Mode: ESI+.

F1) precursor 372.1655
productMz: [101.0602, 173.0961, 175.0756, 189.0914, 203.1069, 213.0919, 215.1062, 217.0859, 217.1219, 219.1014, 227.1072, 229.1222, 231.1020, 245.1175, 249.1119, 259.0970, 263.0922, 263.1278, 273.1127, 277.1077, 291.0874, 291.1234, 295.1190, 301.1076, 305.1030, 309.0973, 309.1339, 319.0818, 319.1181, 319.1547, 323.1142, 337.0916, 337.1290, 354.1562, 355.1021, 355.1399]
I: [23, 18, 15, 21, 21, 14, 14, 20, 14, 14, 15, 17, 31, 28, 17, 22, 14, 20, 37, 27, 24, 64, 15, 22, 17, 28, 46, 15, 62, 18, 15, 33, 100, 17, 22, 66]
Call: Ion formula C17H26NO8+; adduct and structure open. Confidence 1.00. RT = 228 s.
Peak formulas, by exact mass: 101.0602: C5H9O2+; 173.0961: C12H13O+; 175.0756: C11H11O2+; 189.0914: C12H13O2+; 203.1069: C13H15O2+; 213.0919: C14H13O2+; 219.1014: C13H15O3+; 227.1072: C15H15O2+; 229.1222: C15H17O2+; 231.1020: C14H15O3+; 245.1175: C15H17O3+; 259.0970: C15H15O4+; 263.0922: C14H15O5+; 263.1278: C15H19O4+; 273.1127: C16H17O4+ loss of CH9NO4; 277.1077: C15H17O5+ loss of C2H9NO3; 291.0874: C15H15O6+ loss of C2H11NO2; 291.1234: C16H19O5+ loss of CH7NO3; 295.1190: C15H19O6+ loss of C2H7NO2; 301.1076: C17H17O5+ loss of H9NO3; 305.1030: C16H17O6+ loss of CH9NO2; 309.0973: C15H17O7+ loss of C2H9NO; 309.1339: C16H21O6+ loss of CH5NO2; 319.1181: C17H19O6+ loss of 2 H2O + NH3; 323.1142: C16H19O7+ loss of CH7NO; 337.1290: C17H21O7+ loss of H2O + NH3; 354.1562: C17H24NO7+ loss of H2O; 355.1399: C17H23O8+ loss of NH3

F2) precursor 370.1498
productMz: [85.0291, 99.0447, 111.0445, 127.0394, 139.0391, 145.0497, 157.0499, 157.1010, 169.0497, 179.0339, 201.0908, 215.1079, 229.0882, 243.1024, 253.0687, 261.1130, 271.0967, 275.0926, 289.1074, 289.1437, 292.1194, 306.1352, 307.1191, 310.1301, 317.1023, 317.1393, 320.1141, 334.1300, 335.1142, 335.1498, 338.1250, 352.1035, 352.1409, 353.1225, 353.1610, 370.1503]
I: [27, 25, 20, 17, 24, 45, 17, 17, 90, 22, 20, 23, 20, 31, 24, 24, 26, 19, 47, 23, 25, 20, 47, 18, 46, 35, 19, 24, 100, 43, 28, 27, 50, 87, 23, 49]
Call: Ion formula C17H24NO8+; adduct and structure open. Confidence 1.00. RT = 209 s.
Peak formulas, by exact mass: 85.0291: C4H5O2+; 99.0447: C5H7O2+; 111.0445: C6H7O2+; 127.0394: C6H7O3+; 139.0391: C7H7O3+; 145.0497: C6H9O4+; 157.0499: C7H9O4+; 157.1010: C12H13+; 169.0497: C8H9O4+; 179.0339: C9H7O4+; 201.0908: C13H13O2+; 215.1079: C14H15O2+; 243.1024: C15H15O3+; 261.1130: C15H17O4+; 271.0967: C16H15O4+ loss of CH9NO4; 275.0926: C15H15O5+ loss of C2H9NO3; 289.1074: C16H17O5+ loss of CH7NO3; 292.1194: C15H18NO5+ loss of C2H6O3; 306.1352: C16H20NO5+ loss of CH2O2 + H2O; 307.1191: C16H19O6+ loss of CH5NO2; 310.1301: C15H20NO6+ loss of C2H4O2; 317.1023: C17H17O6+ loss of 2 H2O + NH3; 320.1141: C16H18NO6+ loss of CH6O2; 334.1300: C17H20NO6+ loss of 2 H2O; 335.1142: C17H19O7+ loss of H2O + NH3; 338.1250: C16H20NO7+ loss of CH4O; 352.1409: C17H22NO7+ loss of H2O; 370.1503: precursor

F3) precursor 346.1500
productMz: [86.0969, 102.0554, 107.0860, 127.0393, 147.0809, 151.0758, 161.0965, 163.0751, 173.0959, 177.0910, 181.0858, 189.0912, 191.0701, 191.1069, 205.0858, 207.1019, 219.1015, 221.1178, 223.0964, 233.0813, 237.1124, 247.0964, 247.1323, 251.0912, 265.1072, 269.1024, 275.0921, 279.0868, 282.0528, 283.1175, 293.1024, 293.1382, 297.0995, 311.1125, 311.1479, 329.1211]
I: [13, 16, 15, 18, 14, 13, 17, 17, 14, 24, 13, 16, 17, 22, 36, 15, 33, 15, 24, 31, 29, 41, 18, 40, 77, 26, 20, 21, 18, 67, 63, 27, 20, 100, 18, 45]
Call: C15H24NO8+; most likely C15H20O8 as [M+NH4]+. No structure assigned. Confidence 0.96. RT = 230 s.
Peak formulas, by exact mass: 107.0860: C8H11+; 127.0393: C6H7O3+; 147.0809: C10H11O+; 151.0758: C9H11O2+; 161.0965: C11H13O+; 163.0751: C10H11O2+; 173.0959: C12H13O+; 177.0910: C11H13O2+; 181.0858: C10H13O3+; 189.0912: C12H13O2+; 191.1069: C12H15O2+; 205.0858: C12H13O3+; 207.1019: C12H15O3+; 219.1015: C13H15O3+; 221.1178: C13H17O3+; 223.0964: C12H15O4+; 233.0813: C13H13O4+; 237.1124: C13H17O4+; 247.0964: C14H15O4+ loss of CH9NO4; 265.1072: C14H17O5+ loss of CH7NO3; 269.1024: C13H17O6+ loss of C2H7NO2; 275.0921: C15H15O5+ loss of H9NO3; 279.0868: C14H15O6+ loss of CH9NO2; 283.1175: C14H19O6+ loss of CH5NO2; 293.1024: C15H17O6+ loss of 2 H2O + NH3; 311.1125: C15H19O7+ loss of H2O + NH3

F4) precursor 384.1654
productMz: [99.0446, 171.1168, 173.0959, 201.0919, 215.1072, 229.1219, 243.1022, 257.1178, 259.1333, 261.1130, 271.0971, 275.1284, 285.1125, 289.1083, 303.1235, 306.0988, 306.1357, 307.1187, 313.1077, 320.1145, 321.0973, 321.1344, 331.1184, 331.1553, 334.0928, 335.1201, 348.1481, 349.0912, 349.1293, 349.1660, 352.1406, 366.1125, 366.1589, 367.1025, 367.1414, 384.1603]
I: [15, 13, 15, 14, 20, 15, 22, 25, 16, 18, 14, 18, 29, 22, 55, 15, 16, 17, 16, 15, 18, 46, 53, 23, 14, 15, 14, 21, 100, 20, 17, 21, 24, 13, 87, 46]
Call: C18H26NO8+; most likely C18H22O8 as [M+NH4]+. No structure assigned. Confidence 0.95. RT = 235 s.
Peak formulas, by exact mass: 99.0446: C5H7O2+; 171.1168: C13H15+; 173.0959: C12H13O+; 201.0919: C13H13O2+; 215.1072: C14H15O2+; 243.1022: C15H15O3+; 257.1178: C16H17O3+; 259.1333: C16H19O3+; 261.1130: C15H17O4+; 271.0971: C16H15O4+; 275.1284: C16H19O4+; 285.1125: C17H17O4+ loss of CH9NO4; 289.1083: C16H17O5+ loss of C2H9NO3; 303.1235: C17H19O5+ loss of CH7NO3; 306.0988: C15H16NO6+ loss of C3H10O2; 306.1357: C16H20NO5+ loss of C2H6O3; 307.1187: C16H19O6+ loss of C2H7NO2; 313.1077: C18H17O5+ loss of H9NO3; 320.1145: C16H18NO6+ loss of C2H8O2; 321.0973: C16H17O7+ loss of C2H9NO; 321.1344: C17H21O6+ loss of CH5NO2; 331.1184: C18H19O6+ loss of 2 H2O + NH3; 349.1293: C18H21O7+ loss of H2O + NH3; 352.1406: C17H22NO7+ loss of CH4O; 367.1414: C18H23O8+ loss of NH3

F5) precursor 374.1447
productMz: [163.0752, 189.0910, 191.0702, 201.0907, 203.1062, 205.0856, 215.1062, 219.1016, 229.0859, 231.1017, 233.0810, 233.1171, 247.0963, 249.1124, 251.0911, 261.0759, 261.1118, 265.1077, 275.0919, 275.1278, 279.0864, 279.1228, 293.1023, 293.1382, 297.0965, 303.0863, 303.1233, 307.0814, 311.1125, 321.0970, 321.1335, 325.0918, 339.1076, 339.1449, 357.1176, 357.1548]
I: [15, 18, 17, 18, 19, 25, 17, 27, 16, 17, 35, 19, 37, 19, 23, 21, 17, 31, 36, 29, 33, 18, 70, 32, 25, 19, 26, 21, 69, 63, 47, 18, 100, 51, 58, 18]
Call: C16H24NO9+; most likely C16H20O9 as [M+NH4]+. No structure assigned. Confidence 0.99. RT = 216 s.
Peak formulas, by exact mass: 163.0752: C10H11O2+; 189.0910: C12H13O2+; 191.0702: C11H11O3+; 219.1016: C13H15O3+; 229.0859: C14H13O3+; 231.1017: C14H15O3+; 233.0810: C13H13O4+; 233.1171: C14H17O3+; 249.1124: C14H17O4+; 261.0759: C14H13O5+; 265.1077: C14H17O5+; 275.0919: C15H15O5+ loss of CH9NO4; 279.0864: C14H15O6+ loss of C2H9NO3; 279.1228: C15H19O5+ loss of CH5NO4; 293.1023: C15H17O6+ loss of CH7NO3; 303.0863: C16H15O6+ loss of H9NO3; 307.0814: C15H15O7+ loss of CH9NO2; 311.1125: C15H19O7+ loss of CH5NO2; 321.0970: C16H17O7+ loss of 2 H2O + NH3; 325.0918: C15H17O8+ loss of CH7NO; 339.1076: C16H19O8+ loss of H2O + NH3

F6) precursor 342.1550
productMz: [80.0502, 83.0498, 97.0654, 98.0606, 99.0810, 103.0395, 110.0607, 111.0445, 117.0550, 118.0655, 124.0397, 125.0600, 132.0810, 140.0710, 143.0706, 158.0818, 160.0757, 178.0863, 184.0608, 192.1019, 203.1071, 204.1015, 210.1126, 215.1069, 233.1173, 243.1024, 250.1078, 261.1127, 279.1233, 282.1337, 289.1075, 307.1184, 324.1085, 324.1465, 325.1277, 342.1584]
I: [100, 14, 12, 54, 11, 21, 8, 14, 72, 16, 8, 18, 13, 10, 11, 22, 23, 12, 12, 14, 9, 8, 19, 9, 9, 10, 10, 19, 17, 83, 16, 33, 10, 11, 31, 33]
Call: Ion formula C16H24NO7+; adduct and structure open. Confidence 0.99. RT = 231 s.
Peak formulas, by exact mass: 80.0502: C5H6N+; 83.0498: C5H7O+; 97.0654: C6H9O+; 98.0606: C5H8NO+; 99.0810: C6H11O+; 103.0395: C4H7O3+; 110.0607: C6H8NO+; 111.0445: C6H7O2+; 117.0550: C5H9O3+; 118.0655: C8H8N+; 124.0397: C6H6NO2+; 125.0600: C7H9O2+; 132.0810: C9H10N+; 140.0710: C7H10NO2+; 143.0706: C7H11O3+; 158.0818: C7H12NO3+; 160.0757: C10H10NO+; 178.0863: C10H12NO2+; 184.0608: C8H10NO4+; 192.1019: C11H14NO2+; 203.1071: C13H15O2+; 210.1126: C11H16NO3+; 215.1069: C14H15O2+; 233.1173: C14H17O3+; 243.1024: C15H15O3+ loss of CH9NO4; 250.1078: C13H16NO4+ loss of C3H8O3; 261.1127: C15H17O4+ loss of CH7NO3; 279.1233: C15H19O5+ loss of CH5NO2; 282.1337: C14H20NO5+ loss of C2H4O2; 289.1075: C16H17O5+ loss of 2 H2O + NH3; 307.1184: C16H19O6+ loss of H2O + NH3; 324.1465: C16H22NO6+ loss of H2O; 342.1584: precursor

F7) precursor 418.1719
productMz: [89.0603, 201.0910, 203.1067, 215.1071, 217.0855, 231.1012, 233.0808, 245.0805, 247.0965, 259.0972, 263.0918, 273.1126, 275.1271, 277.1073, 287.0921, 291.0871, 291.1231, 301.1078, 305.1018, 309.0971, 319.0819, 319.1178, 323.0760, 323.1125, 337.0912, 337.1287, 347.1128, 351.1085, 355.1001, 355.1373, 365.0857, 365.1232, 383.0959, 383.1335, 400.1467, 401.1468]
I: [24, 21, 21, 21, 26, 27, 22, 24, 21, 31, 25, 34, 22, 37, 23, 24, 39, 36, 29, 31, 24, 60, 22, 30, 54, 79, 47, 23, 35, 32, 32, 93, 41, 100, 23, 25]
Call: C18H28NO10+; most likely C18H24O10 as [M+NH4]+. No structure assigned. Confidence 0.96. RT = 202 s.
Peak formulas, by exact mass: 89.0603: C4H9O2+; 201.0910: C13H13O2+; 203.1067: C13H15O2+; 215.1071: C14H15O2+; 259.0972: C15H15O4+; 273.1126: C16H17O4+; 277.1073: C15H17O5+; 287.0921: C16H15O5+; 291.0871: C15H15O6+; 291.1231: C16H19O5+; 301.1078: C17H17O5+; 309.0971: C15H17O7+; 319.0819: C16H15O7+ loss of C2H13NO3; 319.1178: C17H19O6+ loss of CH9NO4; 323.0760: C15H15O8+ loss of C3H13NO2; 323.1125: C16H19O7+ loss of C2H9NO3; 337.1287: C17H21O7+ loss of CH7NO3; 347.1128: C18H19O7+ loss of H9NO3; 351.1085: C17H19O8+ loss of CH9NO2; 365.1232: C18H21O8+ loss of 2 H2O + NH3; 383.1335: C18H23O9+ loss of H2O + NH3; 401.1468: C18H25O10+ loss of NH3

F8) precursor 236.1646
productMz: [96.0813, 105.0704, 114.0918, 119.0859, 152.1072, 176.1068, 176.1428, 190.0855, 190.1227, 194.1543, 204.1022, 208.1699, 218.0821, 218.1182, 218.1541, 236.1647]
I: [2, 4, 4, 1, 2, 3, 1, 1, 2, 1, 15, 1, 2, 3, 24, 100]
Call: Ion formula C14H22NO2+; adduct and structure open. Confidence 1.00. RT = 226 s.
Peak formulas, by exact mass: 96.0813: C6H10N+; 105.0704: C8H9+; 114.0918: C6H12NO+; 119.0859: C9H11+; 152.1072: C9H14NO+ loss of C5H8O; 176.1068: C11H14NO+ loss of C3H8O; 190.1227: C12H16NO+ loss of C2H6O; 194.1543: C12H20NO+ loss of C2H2O; 208.1699: C13H22NO+ loss of CO; 218.1541: C14H20NO+ loss of H2O; 236.1647: precursor

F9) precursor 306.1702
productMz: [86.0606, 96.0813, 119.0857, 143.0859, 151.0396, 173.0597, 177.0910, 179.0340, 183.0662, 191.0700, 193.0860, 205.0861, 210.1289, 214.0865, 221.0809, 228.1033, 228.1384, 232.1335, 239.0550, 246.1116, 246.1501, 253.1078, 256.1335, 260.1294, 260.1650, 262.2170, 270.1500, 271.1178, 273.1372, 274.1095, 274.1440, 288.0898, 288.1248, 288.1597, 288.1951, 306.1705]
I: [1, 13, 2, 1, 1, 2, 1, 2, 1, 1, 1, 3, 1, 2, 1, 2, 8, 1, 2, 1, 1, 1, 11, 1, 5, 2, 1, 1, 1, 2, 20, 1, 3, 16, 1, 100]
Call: C17H24NO4+; most likely C17H23NO4 as [M+H]+. No structure assigned. Confidence 0.88. RT = 223 s.
Peak formulas, by exact mass: 86.0606: C4H8NO+; 96.0813: C6H10N+; 119.0857: C9H11+; 143.0859: C11H11+; 151.0396: C8H7O3+; 173.0597: C11H9O2+; 177.0910: C11H13O2+; 179.0340: C9H7O4+; 183.0662: C9H11O4+; 191.0700: C11H11O3+; 193.0860: C11H13O3+; 205.0861: C12H13O3+; 210.1289: C15H16N+ loss of C2H8O4; 221.0809: C12H13O4+ loss of C5H11N; 228.1033: C14H14NO2+ loss of C3H10O2; 228.1384: C15H18NO+ loss of C2H6O3; 232.1335: C14H18NO2+ loss of C3H6O2; 246.1501: C15H20NO2+ loss of C2H4O2; 256.1335: C16H18NO2+ loss of CH6O2; 260.1294: C15H18NO3+ loss of C2H6O; 260.1650: C16H22NO2+ loss of CH2O2; 270.1500: C17H20NO2+ loss of 2 H2O; 274.1440: C16H20NO3+ loss of CH4O; 288.1597: C17H22NO3+ loss of H2O; 306.1705: precursor

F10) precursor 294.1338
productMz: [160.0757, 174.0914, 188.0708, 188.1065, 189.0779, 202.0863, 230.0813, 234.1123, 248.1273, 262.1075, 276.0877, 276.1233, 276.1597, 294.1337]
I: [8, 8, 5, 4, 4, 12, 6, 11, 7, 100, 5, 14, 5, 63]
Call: C15H20NO5+; most likely C15H19NO5 as [M+H]+. No structure assigned. Confidence 0.89. RT = 234 s.
Peak formulas, by exact mass: 160.0757: C10H10NO+; 174.0914: C11H12NO+; 188.0708: C11H10NO2+; 202.0863: C12H12NO2+ loss of C3H8O3; 230.0813: C13H12NO3+ loss of C2H8O2; 262.1075: C14H16NO4+ loss of CH4O; 276.1233: C15H18NO4+ loss of H2O; 294.1337: precursor

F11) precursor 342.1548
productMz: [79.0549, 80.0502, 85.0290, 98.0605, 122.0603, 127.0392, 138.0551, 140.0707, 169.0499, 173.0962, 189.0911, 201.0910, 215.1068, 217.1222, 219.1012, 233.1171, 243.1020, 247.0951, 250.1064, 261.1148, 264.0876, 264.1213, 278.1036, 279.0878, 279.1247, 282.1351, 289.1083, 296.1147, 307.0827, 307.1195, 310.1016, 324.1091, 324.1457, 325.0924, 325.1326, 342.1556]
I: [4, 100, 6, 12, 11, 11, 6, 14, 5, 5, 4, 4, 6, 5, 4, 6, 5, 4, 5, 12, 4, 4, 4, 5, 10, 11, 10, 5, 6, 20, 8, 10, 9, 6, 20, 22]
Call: Ion formula C16H24NO7+; adduct and structure open. Confidence 0.98. RT = 209 s.
Peak formulas, by exact mass: 79.0549: C6H7+; 80.0502: C5H6N+; 85.0290: C4H5O2+; 98.0605: C5H8NO+; 122.0603: C7H8NO+; 127.0392: C6H7O3+; 138.0551: C7H8NO2+; 140.0707: C7H10NO2+; 169.0499: C8H9O4+; 173.0962: C12H13O+; 189.0911: C12H13O2+; 201.0910: C13H13O2+; 215.1068: C14H15O2+; 217.1222: C14H17O2+; 233.1171: C14H17O3+; 243.1020: C15H15O3+ loss of CH9NO4; 264.0876: C13H14NO5+ loss of C3H10O2; 278.1036: C14H16NO5+ loss of C2H8O2; 279.0878: C14H15O6+ loss of C2H9NO; 279.1247: C15H19O5+ loss of CH5NO2; 282.1351: C14H20NO5+ loss of C2H4O2; 289.1083: C16H17O5+ loss of 2 H2O + NH3; 296.1147: C14H18NO6+ loss of C2H6O; 307.1195: C16H19O6+ loss of H2O + NH3; 324.1457: C16H22NO6+ loss of H2O; 342.1556: precursor

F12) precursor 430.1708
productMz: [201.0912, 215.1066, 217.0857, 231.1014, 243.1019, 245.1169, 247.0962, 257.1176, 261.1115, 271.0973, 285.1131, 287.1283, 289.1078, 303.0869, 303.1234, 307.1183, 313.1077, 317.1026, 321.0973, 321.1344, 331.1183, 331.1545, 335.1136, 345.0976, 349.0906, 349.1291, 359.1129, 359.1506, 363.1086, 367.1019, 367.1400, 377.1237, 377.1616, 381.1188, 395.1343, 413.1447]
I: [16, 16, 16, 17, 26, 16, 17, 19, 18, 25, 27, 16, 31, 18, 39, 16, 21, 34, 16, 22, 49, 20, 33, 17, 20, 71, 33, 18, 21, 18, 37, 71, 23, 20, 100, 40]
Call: C19H28NO10+; most likely C19H24O10 as [M+NH4]+. No structure assigned. Confidence 0.95. RT = 227 s.
Peak formulas, by exact mass: 201.0912: C13H13O2+; 215.1066: C14H15O2+; 217.0857: C13H13O3+; 257.1176: C16H17O3+; 271.0973: C16H15O4+; 285.1131: C17H17O4+; 287.1283: C17H19O4+; 289.1078: C16H17O5+; 303.0869: C16H15O6+; 303.1234: C17H19O5+; 307.1183: C16H19O6+; 313.1077: C18H17O5+; 317.1026: C17H17O6+; 321.0973: C16H17O7+; 321.1344: C17H21O6+; 331.1183: C18H19O6+ loss of CH9NO4; 335.1136: C17H19O7+ loss of C2H9NO3; 345.0976: C18H17O7+ loss of CH11NO3; 349.1291: C18H21O7+ loss of CH7NO3; 359.1129: C19H19O7+ loss of H9NO3; 363.1086: C18H19O8+ loss of CH9NO2; 367.1400: C18H23O8+ loss of CH5NO2; 377.1237: C19H21O8+ loss of 2 H2O + NH3; 381.1188: C18H21O9+ loss of CH7NO; 395.1343: C19H23O9+ loss of H2O + NH3; 413.1447: C19H25O10+ loss of NH3

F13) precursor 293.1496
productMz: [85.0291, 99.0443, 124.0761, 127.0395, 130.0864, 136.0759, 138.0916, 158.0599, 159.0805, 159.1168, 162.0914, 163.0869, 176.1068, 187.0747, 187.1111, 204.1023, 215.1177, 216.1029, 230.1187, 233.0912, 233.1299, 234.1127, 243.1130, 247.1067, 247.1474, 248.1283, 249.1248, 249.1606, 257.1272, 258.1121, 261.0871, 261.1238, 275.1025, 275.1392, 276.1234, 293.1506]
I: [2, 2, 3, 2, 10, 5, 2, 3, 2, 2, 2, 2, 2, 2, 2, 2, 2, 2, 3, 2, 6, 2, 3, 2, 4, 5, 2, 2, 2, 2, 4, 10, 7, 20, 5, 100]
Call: Ion formula C15H21N2O4+; adduct and structure open. May be an in-source fragment. Confidence 0.99. RT = 200 s.
Peak formulas, by exact mass: 85.0291: C4H5O2+; 99.0443: C5H7O2+; 124.0761: C7H10NO+; 127.0395: C6H7O3+; 130.0864: C6H12NO2+; 136.0759: C8H10NO+; 138.0916: C8H12NO+; 158.0599: C10H8NO+; 159.0805: C11H11O+; 159.1168: C12H15+; 162.0914: C10H12NO+; 163.0869: C9H11N2O+; 176.1068: C11H14NO+; 204.1023: C12H14NO2+ loss of C3H7NO2; 215.1177: C13H15N2O+ loss of C2H6O3; 216.1029: C13H14NO2+ loss of C2H7NO2; 230.1187: C14H16NO2+ loss of CH5NO2; 233.1299: C13H17N2O2+ loss of C2H4O2; 234.1127: C13H16NO3+ loss of C2H5NO; 243.1130: C14H15N2O2+ loss of CH6O2; 248.1283: C14H18NO3+ loss of CH3NO; 249.1248: C13H17N2O3+ loss of C2H4O; 249.1606: C14H21N2O2+ loss of CO2; 261.1238: C14H17N2O3+ loss of CH4O; 275.1392: C15H19N2O3+ loss of H2O; 276.1234: C15H18NO4+ loss of NH3; 293.1506: precursor

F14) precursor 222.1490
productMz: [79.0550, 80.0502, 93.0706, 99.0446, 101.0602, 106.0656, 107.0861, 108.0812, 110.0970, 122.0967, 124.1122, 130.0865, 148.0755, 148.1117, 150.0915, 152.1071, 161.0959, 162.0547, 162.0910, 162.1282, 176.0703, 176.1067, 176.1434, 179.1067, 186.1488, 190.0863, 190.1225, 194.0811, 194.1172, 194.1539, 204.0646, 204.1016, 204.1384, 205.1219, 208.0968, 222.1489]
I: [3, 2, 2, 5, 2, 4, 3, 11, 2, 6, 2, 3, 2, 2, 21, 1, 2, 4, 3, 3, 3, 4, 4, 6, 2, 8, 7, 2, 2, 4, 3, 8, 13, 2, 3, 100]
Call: Ion formula C13H20NO2+; adduct and structure open. Confidence 1.00. RT = 219 s.
Peak formulas, by exact mass: 79.0550: C6H7+; 80.0502: C5H6N+; 93.0706: C7H9+; 99.0446: C5H7O2+; 101.0602: C5H9O2+; 106.0656: C7H8N+; 107.0861: C8H11+; 108.0812: C7H10N+; 110.0970: C7H12N+; 122.0967: C8H12N+; 124.1122: C8H14N+ loss of C5H6O2; 130.0865: C6H12NO2+ loss of C7H8; 148.0755: C9H10NO+ loss of C4H10O; 148.1117: C10H14N+ loss of C3H6O2; 150.0915: C9H12NO+ loss of C4H8O; 152.1071: C9H14NO+ loss of C4H6O; 161.0959: C11H13O+ loss of C2H7NO; 162.0910: C10H12NO+ loss of C3H8O; 162.1282: C11H16N+ loss of C2H4O2; 176.1067: C11H14NO+ loss of C2H6O; 176.1434: C12H18N+ loss of CH2O2; 179.1067: C11H15O2+ loss of C2H5N; 190.1225: C12H16NO+ loss of CH4O; 194.1539: C12H20NO+ loss of CO; 204.1384: C13H18NO+ loss of H2O; 222.1489: precursor

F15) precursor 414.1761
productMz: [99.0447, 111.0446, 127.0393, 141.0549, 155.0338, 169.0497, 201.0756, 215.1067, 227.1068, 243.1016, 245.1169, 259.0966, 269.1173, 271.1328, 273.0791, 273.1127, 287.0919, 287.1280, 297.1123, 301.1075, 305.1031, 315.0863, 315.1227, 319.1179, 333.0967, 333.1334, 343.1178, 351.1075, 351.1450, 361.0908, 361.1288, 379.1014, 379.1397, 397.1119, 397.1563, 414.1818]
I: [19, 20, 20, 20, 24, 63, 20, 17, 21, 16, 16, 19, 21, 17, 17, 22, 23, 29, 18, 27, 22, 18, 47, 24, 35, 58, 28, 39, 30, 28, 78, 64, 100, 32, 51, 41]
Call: C19H28NO9+; most likely C19H24O9 as [M+NH4]+. No structure assigned. Confidence 0.98. RT = 215 s.
Peak formulas, by exact mass: 99.0447: C5H7O2+; 111.0446: C6H7O2+; 127.0393: C6H7O3+; 141.0549: C7H9O3+; 155.0338: C7H7O4+; 169.0497: C8H9O4+; 201.0756: C9H13O5+; 215.1067: C14H15O2+; 227.1068: C15H15O2+; 269.1173: C17H17O3+; 271.1328: C17H19O3+; 273.1127: C16H17O4+; 287.0919: C16H15O5+; 287.1280: C17H19O4+; 297.1123: C18H17O4+; 301.1075: C17H17O5+; 305.1031: C16H17O6+; 315.0863: C17H15O6+ loss of C2H13NO3; 315.1227: C18H19O5+ loss of CH9NO4; 319.1179: C17H19O6+ loss of C2H9NO3; 333.1334: C18H21O6+ loss of CH7NO3; 343.1178: C19H19O6+ loss of H9NO3; 351.1075: C17H19O8+ loss of C2H9NO; 351.1450: C18H23O7+ loss of CH5NO2; 361.1288: C19H21O7+ loss of 2 H2O + NH3; 379.1397: C19H23O8+ loss of H2O + NH3; 414.1818: precursor

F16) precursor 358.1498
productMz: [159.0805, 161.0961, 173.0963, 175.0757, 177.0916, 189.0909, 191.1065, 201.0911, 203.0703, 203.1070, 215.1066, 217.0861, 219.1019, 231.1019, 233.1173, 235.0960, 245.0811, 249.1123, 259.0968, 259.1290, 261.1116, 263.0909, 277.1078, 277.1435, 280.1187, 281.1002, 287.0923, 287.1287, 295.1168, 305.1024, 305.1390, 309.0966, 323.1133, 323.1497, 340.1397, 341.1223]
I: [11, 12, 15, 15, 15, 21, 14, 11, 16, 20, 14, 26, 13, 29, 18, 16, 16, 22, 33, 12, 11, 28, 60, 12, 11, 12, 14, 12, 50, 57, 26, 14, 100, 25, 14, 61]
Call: C16H24NO8+; most likely C16H20O8 as [M+NH4]+. No structure assigned. Confidence 0.95. RT = 208 s.
Peak formulas, by exact mass: 159.0805: C11H11O+; 161.0961: C11H13O+; 173.0963: C12H13O+; 175.0757: C11H11O2+; 177.0916: C11H13O2+; 189.0909: C12H13O2+; 191.1065: C12H15O2+; 201.0911: C13H13O2+; 203.1070: C13H15O2+; 215.1066: C14H15O2+; 217.0861: C13H13O3+; 219.1019: C13H15O3+; 231.1019: C14H15O3+; 233.1173: C14H17O3+; 245.0811: C14H13O4+; 249.1123: C14H17O4+; 259.0968: C15H15O4+ loss of CH9NO4; 277.1078: C15H17O5+ loss of CH7NO3; 280.1187: C14H18NO5+ loss of C2H6O3; 287.0923: C16H15O5+ loss of H9NO3; 305.1024: C16H17O6+ loss of 2 H2O + NH3; 323.1133: C16H19O7+ loss of H2O + NH3; 340.1397: C16H22NO7+ loss of H2O

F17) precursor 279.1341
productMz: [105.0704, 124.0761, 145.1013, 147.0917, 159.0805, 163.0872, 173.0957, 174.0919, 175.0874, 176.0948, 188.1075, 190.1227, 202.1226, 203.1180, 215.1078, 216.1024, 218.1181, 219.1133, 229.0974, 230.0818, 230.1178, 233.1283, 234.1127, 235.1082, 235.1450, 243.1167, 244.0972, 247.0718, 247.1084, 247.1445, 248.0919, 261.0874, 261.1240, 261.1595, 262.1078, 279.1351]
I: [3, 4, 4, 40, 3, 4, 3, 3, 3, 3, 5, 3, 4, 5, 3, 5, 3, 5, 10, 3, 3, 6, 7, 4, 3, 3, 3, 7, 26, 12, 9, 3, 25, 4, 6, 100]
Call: Ion formula C14H19N2O4+; adduct and structure open. Confidence 0.95. RT = 200 s.
Peak formulas, by exact mass: 105.0704: C8H9+; 124.0761: C7H10NO+; 145.1013: C11H13+; 147.0917: C9H11N2+; 159.0805: C11H11O+; 163.0872: C9H11N2O+; 174.0919: C11H12NO+; 175.0874: C10H11N2O+; 188.1075: C12H14NO+ loss of C2H5NO3; 190.1227: C12H16NO+ loss of C2H3NO3; 202.1226: C13H16NO+ loss of CH3NO3; 203.1180: C12H15N2O+ loss of C2H4O3; 216.1024: C13H14NO2+ loss of CH5NO2; 218.1181: C13H16NO2+ loss of CH3NO2; 219.1133: C12H15N2O2+ loss of C2H4O2; 229.0974: C13H13N2O2+ loss of CH6O2; 230.0818: C13H12NO3+ loss of CH7NO; 233.1283: C13H17N2O2+ loss of CH2O2; 234.1127: C13H16NO3+ loss of CH3NO; 235.1082: C12H15N2O3+ loss of C2H4O; 235.1450: C13H19N2O2+ loss of CO2; 244.0972: C14H14NO3+ loss of H2O + NH3; 247.1084: C13H15N2O3+ loss of CH4O; 248.0919: C13H14NO4+ loss of CH5N; 261.1240: C14H17N2O3+ loss of H2O; 262.1078: C14H16NO4+ loss of NH3; 279.1351: precursor

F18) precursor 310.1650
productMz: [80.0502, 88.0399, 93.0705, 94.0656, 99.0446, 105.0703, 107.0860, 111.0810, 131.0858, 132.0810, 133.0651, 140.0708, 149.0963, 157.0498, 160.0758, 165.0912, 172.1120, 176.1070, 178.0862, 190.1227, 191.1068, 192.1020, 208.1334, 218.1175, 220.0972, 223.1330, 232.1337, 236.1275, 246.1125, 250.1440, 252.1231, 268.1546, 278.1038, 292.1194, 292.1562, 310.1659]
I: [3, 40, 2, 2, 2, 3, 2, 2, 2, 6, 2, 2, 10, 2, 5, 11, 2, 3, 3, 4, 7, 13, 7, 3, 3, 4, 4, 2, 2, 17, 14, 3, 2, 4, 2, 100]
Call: Ion formula C16H24NO5+; adduct and structure open. Confidence 1.00. RT = 202 s.
Peak formulas, by exact mass: 80.0502: C5H6N+; 88.0399: C3H6NO2+; 93.0705: C7H9+; 94.0656: C6H8N+; 99.0446: C5H7O2+; 105.0703: C8H9+; 107.0860: C8H11+; 111.0810: C7H11O+; 131.0858: C10H11+; 132.0810: C9H10N+; 133.0651: C9H9O+; 140.0708: C7H10NO2+; 149.0963: C10H13O+; 157.0498: C7H9O4+; 160.0758: C10H10NO+; 165.0912: C10H13O2+; 172.1120: C12H14N+; 176.1070: C11H14NO+; 178.0862: C10H12NO2+; 190.1227: C12H16NO+; 191.1068: C12H15O2+; 192.1020: C11H14NO2+; 208.1334: C12H18NO2+; 218.1175: C13H16NO2+ loss of C3H8O3; 220.0972: C12H14NO3+ loss of C4H10O2; 223.1330: C13H19O3+ loss of C3H5NO2; 232.1337: C14H18NO2+ loss of C2H6O3; 246.1125: C14H16NO3+ loss of C2H8O2; 250.1440: C14H20NO3+ loss of C2H4O2; 252.1231: C13H18NO4+ loss of C3H6O; 268.1546: C14H22NO4+ loss of C2H2O; 292.1562: C16H22NO4+ loss of H2O; 310.1659: precursor

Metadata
Source given for the study: environmental samples
Instrument: Q Exactive
Study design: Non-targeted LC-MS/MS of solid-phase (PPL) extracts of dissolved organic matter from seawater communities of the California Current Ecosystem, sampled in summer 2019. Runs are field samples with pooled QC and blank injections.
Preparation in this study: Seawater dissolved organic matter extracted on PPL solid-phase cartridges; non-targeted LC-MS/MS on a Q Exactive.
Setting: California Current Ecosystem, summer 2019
Extract: PPL solid-phase extraction
Material: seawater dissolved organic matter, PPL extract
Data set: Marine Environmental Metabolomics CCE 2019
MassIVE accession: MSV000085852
